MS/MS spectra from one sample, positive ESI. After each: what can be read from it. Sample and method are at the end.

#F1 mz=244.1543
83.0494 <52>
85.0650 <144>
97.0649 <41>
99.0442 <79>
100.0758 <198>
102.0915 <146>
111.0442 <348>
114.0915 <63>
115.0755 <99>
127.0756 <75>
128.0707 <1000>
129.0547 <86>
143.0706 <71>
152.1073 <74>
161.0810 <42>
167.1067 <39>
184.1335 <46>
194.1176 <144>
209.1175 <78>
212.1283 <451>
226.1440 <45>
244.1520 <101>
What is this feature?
Ion formula C12H22NO4+; adduct and structure open. (p = 1.00). Elutes at 4.8 min.
Peak assignments: m/z 244.1520 precursor | m/z 226.1440 C12H20NO3+ (H2O lost) | m/z 212.1283 C11H18NO3+ (CH4O lost) | m/z 209.1175 C12H17O3+ (H2O + NH3 lost) | m/z 194.1176 C11H16NO2+ (CH6O2 lost) | m/z 184.1335 C10H18NO2+ (C2H4O2 lost) | m/z 161.0810 C7H13O4+ (C5H9N lost) | m/z 152.1073 C9H14NO+ (C3H8O3 lost) | m/z 143.0706 C7H11O3+ (C5H11NO lost) | m/z 129.0547 C6H9O3+ (C6H13NO lost) | m/z 128.0707 C6H10NO2+ (C6H12O2 lost) | m/z 127.0756 C7H11O2+ (C5H11NO2 lost) | m/z 115.0755 C6H11O2+ (C6H11NO2 lost) | m/z 114.0915 C6H12NO+ (C6H10O3 lost) | m/z 111.0442 C6H7O2+ (C6H15NO2 lost) | m/z 102.0915 C5H12NO+ (C7H10O3 lost) | m/z 100.0758 C5H10NO+ (C7H12O3 lost) | m/z 99.0442 C5H7O2+ (C7H15NO2 lost) | m/z 97.0649 C6H9O+ (C6H13NO3 lost) | m/z 85.0650 C5H9O+ (C7H13NO3 lost) | m/z 83.0494 C5H7O+ (C7H15NO3 lost)

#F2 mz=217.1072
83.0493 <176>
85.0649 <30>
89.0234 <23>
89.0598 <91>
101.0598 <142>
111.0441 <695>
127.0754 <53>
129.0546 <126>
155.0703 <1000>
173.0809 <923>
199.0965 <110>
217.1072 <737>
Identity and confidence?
Ion formula C10H17O5+; adduct and structure open. (p = 0.99). Elutes at 4.8 min.
Peak assignments: m/z 217.1072 precursor | m/z 199.0965 C10H15O4+ (H2O lost) | m/z 173.0809 C8H13O4+ (C2H4O lost) | m/z 155.0703 C8H11O3+ (C2H6O2 lost) | m/z 129.0546 C6H9O3+ (C4H8O2 lost) | m/z 127.0754 C7H11O2+ (C3H6O3 lost) | m/z 111.0441 C6H7O2+ (C4H10O3 lost) | m/z 101.0598 C5H9O2+ (C5H8O3 lost) | m/z 89.0598 C4H9O2+ (C6H8O3 lost) | m/z 83.0493 C5H7O+ (C5H10O4 lost)

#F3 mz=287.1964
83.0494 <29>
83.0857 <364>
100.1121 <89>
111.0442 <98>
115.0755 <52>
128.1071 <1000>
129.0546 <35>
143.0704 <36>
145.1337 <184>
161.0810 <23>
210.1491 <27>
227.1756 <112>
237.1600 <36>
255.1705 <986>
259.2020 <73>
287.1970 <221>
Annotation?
Ion formula C14H27N2O4+; adduct and structure open. (p = 1.00). Elutes at 4.8 min.
Peak assignments: m/z 287.1970 precursor | m/z 259.2020 C13H27N2O3+ (CO lost) | m/z 255.1705 C13H23N2O3+ (CH4O lost) | m/z 227.1756 C12H23N2O2+ (C2H4O2 lost) | m/z 145.1337 C7H17N2O+ (C7H10O3 lost) | m/z 128.1071 C7H14NO+ (C7H13NO3 lost) | m/z 115.0755 C6H11O2+ (C8H16N2O2 lost) | m/z 111.0442 C6H7O2+ (C8H20N2O2 lost) | m/z 100.1121 C6H14N+ (C8H13NO4 lost) | m/z 83.0857 C6H11+

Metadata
Source given for the study: environmental samples
Mass spectrometer: Q Exactive
Material: reef water dissolved organic matter
Setting: coral reef
Project: Moorea2021 Diel PearlJam Recharge
Accession: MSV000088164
